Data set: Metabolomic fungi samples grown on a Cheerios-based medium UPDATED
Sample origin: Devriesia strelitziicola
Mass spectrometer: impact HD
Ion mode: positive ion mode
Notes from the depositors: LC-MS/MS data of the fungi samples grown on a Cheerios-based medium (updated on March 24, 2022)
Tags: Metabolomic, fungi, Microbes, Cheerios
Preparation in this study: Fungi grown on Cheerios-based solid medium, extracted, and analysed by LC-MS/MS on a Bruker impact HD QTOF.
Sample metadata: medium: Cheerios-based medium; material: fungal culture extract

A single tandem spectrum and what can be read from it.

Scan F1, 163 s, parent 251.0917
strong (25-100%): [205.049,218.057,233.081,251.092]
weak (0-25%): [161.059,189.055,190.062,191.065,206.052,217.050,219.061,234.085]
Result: C13H15O5+; most likely C13H14O5 as [M+H]+. No structure assigned. Estimated probability 1.00.
Candidates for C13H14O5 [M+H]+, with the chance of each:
0.28 Phomarcticone A, COc1cc(O)c(CCO)c2oc(C)cc(=O)c12
0.08 COc1cc2oc(C)cc(=O)c2c(O)c1CCO (in silico)
0.64 something else
